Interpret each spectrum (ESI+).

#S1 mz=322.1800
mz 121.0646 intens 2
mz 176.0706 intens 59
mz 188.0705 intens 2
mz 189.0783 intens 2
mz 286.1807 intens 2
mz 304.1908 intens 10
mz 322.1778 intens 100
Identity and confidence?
Best ion formula, uncertain: C21H24NO2+. Confidence 0.58. Eluted at 660 s.
Peak formulas, by exact mass: 322.1778: C21H24NO2+ (precursor) | 176.0706: C10H10NO2+ | 121.0646: C8H9O+

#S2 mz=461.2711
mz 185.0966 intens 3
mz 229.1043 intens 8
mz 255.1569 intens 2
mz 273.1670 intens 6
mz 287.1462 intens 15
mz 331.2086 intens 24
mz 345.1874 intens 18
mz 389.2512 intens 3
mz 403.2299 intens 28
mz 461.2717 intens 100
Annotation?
Likely formula C21H42O9 ([M+Na]+, ion C21H42NaO9+). Confidence 0.93. Eluted at 681 s.
Peak formulas, by exact mass: 461.2717: C21H42NaO9+ (precursor) | 403.2299: C18H36NaO8+ (C3H6O lost) | 389.2512: C18H38NaO7+ (C3H4O2 lost) | 345.1874: C15H30NaO7+ | 331.2086: C15H32NaO6+ | 287.1462: C12H24NaO6+ | 273.1670: C12H26NaO5+ | 255.1569: C12H24NaO4+ | 229.1043: C9H18NaO5+ | 185.0966: C13H13O+
Candidates for C21H42O9 [M+Na]+, with the chance of each: CC(O)COC(C)COC(C)COC(C)COC(C)COC(C)COC(C)C(=O)O (in silico): 8% | CC(O)COC(C)COC(C)COC(C)COC(C)COC(C)COCCC(=O)O: 6% | CC(=O)COC(C)COC(CO)COC(C)COC(C)COC(C)COC(C)CO (in silico): 5% | not listed: 81%

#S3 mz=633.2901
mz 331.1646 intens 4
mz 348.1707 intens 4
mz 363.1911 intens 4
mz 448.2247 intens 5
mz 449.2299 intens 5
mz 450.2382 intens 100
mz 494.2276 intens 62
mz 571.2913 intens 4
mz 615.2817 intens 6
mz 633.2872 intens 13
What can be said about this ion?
Likely formula C34H40N4O8 ([M+H]+, ion C34H41N4O8+). Class: Tetrapyrroles and derivatives. Confidence 0.97. Eluted at 686 s.
Peak formulas, by exact mass: 633.2872: C34H41N4O8+ (precursor) | 615.2817: C34H39N4O7+ (H2O lost) | 494.2276: C27H32N3O6+ | 450.2382: C26H32N3O4+ | 363.1911: C19H27N2O5+ | 348.1707: C21H22N3O2+ | 331.1646: C18H23N2O4+

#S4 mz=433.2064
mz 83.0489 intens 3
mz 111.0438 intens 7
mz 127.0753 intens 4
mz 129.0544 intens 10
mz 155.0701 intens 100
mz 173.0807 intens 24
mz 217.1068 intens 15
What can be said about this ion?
Composition C20H33O10+; not identified further. Class: Carboxylic acids and derivatives. Confidence 0.94. Eluted at 702 s.
Peak formulas, by exact mass: 217.1068: C10H17O5+ | 173.0807: C8H13O4+ | 155.0701: C8H11O3+ | 129.0544: C6H9O3+ | 111.0438: C6H7O2+

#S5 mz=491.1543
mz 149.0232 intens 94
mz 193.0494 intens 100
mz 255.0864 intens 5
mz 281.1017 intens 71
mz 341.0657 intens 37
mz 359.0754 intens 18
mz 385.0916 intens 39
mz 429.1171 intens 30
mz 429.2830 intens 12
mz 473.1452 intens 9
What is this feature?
Composition C24H27O11+; not identified further. Class: Carboxylic acids and derivatives. Confidence 0.99. Eluted at 717 s.
Peak formulas, by exact mass: 429.1171: C22H21O9+ (C2H6O2 lost) | 385.0916: C20H17O8+ | 359.0754: C18H15O8+ | 341.0657: C18H13O7+ | 281.1017: C14H17O6+ | 255.0864: C12H15O6+ | 193.0494: C10H9O4+ | 149.0232: C8H5O3+

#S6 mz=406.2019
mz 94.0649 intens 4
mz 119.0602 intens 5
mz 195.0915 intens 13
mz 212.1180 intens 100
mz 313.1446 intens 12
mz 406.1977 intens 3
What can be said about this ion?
Composition C26H24N5+; not identified further. Class: Benzene and substituted derivatives. Confidence 0.98. Eluted at 736 s.
Peak formulas, by exact mass: 406.1977: C26H24N5+ (precursor) | 313.1446: C20H17N4+ (C6H7N lost) | 212.1180: C13H14N3+ | 195.0915: C13H11N2+ | 119.0602: C7H7N2+ | 94.0649: C6H8N+

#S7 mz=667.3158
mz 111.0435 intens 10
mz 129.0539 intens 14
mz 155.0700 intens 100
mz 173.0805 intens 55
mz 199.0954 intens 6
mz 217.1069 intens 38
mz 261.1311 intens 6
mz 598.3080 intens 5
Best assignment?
Likely formula C30H50O16 ([M+H]+, ion C30H51O16+). Class: Carboxylic acids and derivatives. Confidence 0.93. Eluted at 742 s.
Peak formulas, by exact mass: 217.1069: C10H17O5+ | 199.0954: C10H15O4+ | 173.0805: C8H13O4+ | 155.0700: C8H11O3+ | 129.0539: C6H9O3+ | 111.0435: C6H7O2+

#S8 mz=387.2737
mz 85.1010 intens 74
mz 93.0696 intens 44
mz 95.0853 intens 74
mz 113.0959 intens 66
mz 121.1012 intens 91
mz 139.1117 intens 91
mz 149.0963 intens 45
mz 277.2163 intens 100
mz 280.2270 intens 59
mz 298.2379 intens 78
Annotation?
Composition C21H39O6+; not identified further. Confidence 0.97. Eluted at 752 s.
Peak formulas, by exact mass: 277.2163: C18H29O2+ | 149.0963: C10H13O+ | 139.1117: C9H15O+ | 121.1012: C9H13+ | 113.0959: C7H13O+ | 95.0853: C7H11+ | 93.0696: C7H9+ | 85.1010: C6H13+

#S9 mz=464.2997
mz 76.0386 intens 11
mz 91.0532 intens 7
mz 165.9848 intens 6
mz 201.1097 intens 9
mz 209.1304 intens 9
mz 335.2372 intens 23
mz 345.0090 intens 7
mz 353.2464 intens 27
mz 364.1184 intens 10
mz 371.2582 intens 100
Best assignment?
Composition C26H42NO6+; not identified further. Class: Steroids and steroid derivatives. Confidence 0.96. Eluted at 756 s.
Peak formulas, by exact mass: 371.2582: C24H35O3+ (C2H7NO3 lost) | 353.2464: C24H33O2+ | 335.2372: C24H31O+ | 91.0532: C7H7+ | 76.0386: C2H6NO2+

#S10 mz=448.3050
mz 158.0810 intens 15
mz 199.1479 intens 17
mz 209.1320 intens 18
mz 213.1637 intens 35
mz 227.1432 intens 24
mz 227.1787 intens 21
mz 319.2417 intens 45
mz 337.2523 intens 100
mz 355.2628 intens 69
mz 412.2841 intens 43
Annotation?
Composition C26H42NO5+; not identified further. Class: Steroids and steroid derivatives. Confidence 1.00. Eluted at 775 s.
Peak formulas, by exact mass: 412.2841: C26H38NO3+ (2 H2O lost) | 355.2628: C24H35O2+ (C2H7NO3 lost) | 337.2523: C24H33O+ | 319.2417: C24H31+ | 227.1787: C17H23+ | 227.1432: C16H19O+ | 213.1637: C16H21+ | 209.1320: C16H17+ | 199.1479: C15H19+ | 158.0810: C7H12NO3+

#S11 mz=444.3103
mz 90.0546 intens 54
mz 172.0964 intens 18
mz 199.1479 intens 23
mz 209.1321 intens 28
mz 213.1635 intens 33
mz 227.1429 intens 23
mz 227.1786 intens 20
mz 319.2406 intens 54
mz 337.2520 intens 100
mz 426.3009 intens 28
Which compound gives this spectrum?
Composition C27H42NO4+; not identified further. Class: Steroids and steroid derivatives. Confidence 1.00. Eluted at 842 s.
Peak formulas, by exact mass: 426.3009: C27H40NO3+ (H2O lost) | 337.2520: C24H33O+ | 319.2406: C24H31+ | 227.1786: C17H23+ | 227.1429: C16H19O+ | 213.1635: C16H21+ | 209.1321: C16H17+ | 199.1479: C15H19+ | 172.0964: C8H14NO3+ | 90.0546: C3H8NO2+

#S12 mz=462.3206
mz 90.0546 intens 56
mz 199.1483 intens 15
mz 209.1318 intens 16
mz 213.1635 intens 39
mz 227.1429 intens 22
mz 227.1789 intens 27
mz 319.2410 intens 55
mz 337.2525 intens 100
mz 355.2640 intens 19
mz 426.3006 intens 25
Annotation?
Composition C27H44NO5+; not identified further. Class: Steroids and steroid derivatives. Confidence 1.00. Eluted at 846 s.
Peak formulas, by exact mass: 426.3006: C27H40NO3+ (2 H2O lost) | 337.2525: C24H33O+ | 319.2410: C24H31+ | 227.1789: C17H23+ | 227.1429: C16H19O+ | 213.1635: C16H21+ | 209.1318: C16H17+ | 199.1483: C15H19+ | 90.0546: C3H8NO2+

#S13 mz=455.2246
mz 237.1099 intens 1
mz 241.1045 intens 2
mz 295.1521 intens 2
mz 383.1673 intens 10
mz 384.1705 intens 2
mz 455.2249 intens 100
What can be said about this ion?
Likely formula C21H36O9 ([M+Na]+, ion C21H36NaO9+). Another ion of the same compound would help confirm this. Confidence 0.92. Eluted at 858 s.
Peak formulas, by exact mass: 455.2249: C21H36NaO9+ (precursor) | 383.1673: C17H28NaO8+ (C4H8O lost) | 295.1521: C14H24NaO5+ | 241.1045: C10H18NaO5+ | 237.1099: C11H18NaO4+

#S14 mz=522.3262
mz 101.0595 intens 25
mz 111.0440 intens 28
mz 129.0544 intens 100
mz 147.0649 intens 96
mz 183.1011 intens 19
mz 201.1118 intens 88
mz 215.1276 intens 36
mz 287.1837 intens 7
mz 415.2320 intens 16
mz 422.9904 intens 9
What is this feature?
Likely formula C25H44O10 ([M+NH4]+, ion C25H48NO10+). Confidence 0.93. Eluted at 888 s.
Peak formulas, by exact mass: 215.1276: C11H19O4+ | 201.1118: C10H17O4+ | 183.1011: C10H15O3+ | 147.0649: C6H11O4+ | 129.0544: C6H9O3+ | 111.0440: C6H7O2+ | 101.0595: C5H9O2+

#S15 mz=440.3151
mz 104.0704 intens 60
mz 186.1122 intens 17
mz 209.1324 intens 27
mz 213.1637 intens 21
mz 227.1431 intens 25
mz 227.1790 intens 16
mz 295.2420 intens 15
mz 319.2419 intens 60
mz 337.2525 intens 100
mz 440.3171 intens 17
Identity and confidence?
Composition C28H42NO3+; not identified further. Class: Steroids and steroid derivatives. Confidence 0.99. Eluted at 898 s.
Peak formulas, by exact mass: 440.3171: C28H42NO3+ (precursor) | 337.2525: C24H33O+ | 319.2419: C24H31+ | 295.2420: C22H31+ | 227.1790: C17H23+ | 227.1431: C16H19O+ | 213.1637: C16H21+ | 209.1324: C16H17+ | 186.1122: C9H16NO3+ | 104.0704: C4H10NO2+

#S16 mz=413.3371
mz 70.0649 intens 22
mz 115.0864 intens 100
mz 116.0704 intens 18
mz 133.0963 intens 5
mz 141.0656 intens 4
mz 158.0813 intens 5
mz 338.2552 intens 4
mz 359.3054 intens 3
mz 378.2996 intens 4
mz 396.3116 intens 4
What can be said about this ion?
Level 3: related to FA 16:1 amide of ornithine, with +C2H4O (+44.0262 Da). Likely C23H44N2O4, observed as [M+H]+. Treat the relationship as a lead only. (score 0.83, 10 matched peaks). Eluted at 900 s.
Peak formulas, by exact mass: 396.3116: C23H42NO4+ (NH3 lost) | 133.0963: C5H13N2O2+ | 116.0704: C5H10NO2+ | 115.0864: C5H11N2O+ | 70.0649: C4H8N+

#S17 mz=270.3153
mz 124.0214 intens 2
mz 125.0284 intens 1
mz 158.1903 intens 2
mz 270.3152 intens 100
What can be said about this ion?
Composition C18H40N+; not identified further. Class: Organonitrogen compounds. Confidence 0.99. Eluted at 903 s.
Peak formulas, by exact mass: 270.3152: C18H40N+ (precursor) | 158.1903: C10H24N+

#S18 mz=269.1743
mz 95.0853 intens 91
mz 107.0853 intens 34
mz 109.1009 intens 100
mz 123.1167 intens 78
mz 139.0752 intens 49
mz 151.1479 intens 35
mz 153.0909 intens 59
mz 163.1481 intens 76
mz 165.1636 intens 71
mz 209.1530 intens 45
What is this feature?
Composition C15H25O4+; not identified further. Confidence 1.00. Eluted at 914 s.
Peak formulas, by exact mass: 209.1530: C13H21O2+ (C2H4O2 lost) | 165.1636: C12H21+ | 163.1481: C12H19+ | 153.0909: C9H13O2+ | 151.1479: C11H19+ | 139.0752: C8H11O2+ | 123.1167: C9H15+ | 109.1009: C8H13+ | 107.0853: C8H11+ | 95.0853: C7H11+

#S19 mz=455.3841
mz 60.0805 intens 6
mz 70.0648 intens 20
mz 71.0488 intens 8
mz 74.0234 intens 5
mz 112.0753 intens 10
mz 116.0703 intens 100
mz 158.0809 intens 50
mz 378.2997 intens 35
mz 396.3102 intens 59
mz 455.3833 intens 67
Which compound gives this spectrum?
Composition C26H51N2O4+; not identified further. Class: Carboxylic acids and derivatives. Confidence 1.00. Eluted at 915 s.
Peak formulas, by exact mass: 455.3833: C26H51N2O4+ (precursor) | 396.3102: C23H42NO4+ (C3H9N lost) | 378.2997: C23H40NO3+ (C3H11NO lost) | 158.0809: C7H12NO3+ | 116.0703: C5H10NO2+ | 112.0753: C6H10NO+ | 74.0234: C2H4NO2+ | 71.0488: C4H7O+ | 70.0648: C4H8N+ | 60.0805: C3H10N+

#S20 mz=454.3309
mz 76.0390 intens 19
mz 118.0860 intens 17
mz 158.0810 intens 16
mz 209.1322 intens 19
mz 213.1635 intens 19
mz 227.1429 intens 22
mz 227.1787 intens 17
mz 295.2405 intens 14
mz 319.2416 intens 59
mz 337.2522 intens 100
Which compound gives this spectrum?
Likely formula C29H47NO5 ([M+H-2H2O]+, ion C29H44NO3+). Class: Steroids and steroid derivatives. Confidence 0.72. Eluted at 951 s.
Peak formulas, by exact mass: 337.2522: C24H33O+ | 319.2416: C24H31+ | 295.2405: C22H31+ | 227.1787: C17H23+ | 227.1429: C16H19O+ | 213.1635: C16H21+ | 209.1322: C16H17+ | 158.0810: C7H12NO3+ | 118.0860: C5H12NO2+ | 76.0390: C2H6NO2+

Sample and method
Source given for the study: environmental samples
Mass spectrometer: Q Exactive
Study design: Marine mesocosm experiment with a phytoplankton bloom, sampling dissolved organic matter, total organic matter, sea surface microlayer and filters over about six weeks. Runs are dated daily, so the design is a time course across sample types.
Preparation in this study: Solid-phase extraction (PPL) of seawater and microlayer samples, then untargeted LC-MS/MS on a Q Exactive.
Setting: seaspray mesocosm
Extract: solid-phase extraction (PPL)
Material: dissolved organic matter
Study: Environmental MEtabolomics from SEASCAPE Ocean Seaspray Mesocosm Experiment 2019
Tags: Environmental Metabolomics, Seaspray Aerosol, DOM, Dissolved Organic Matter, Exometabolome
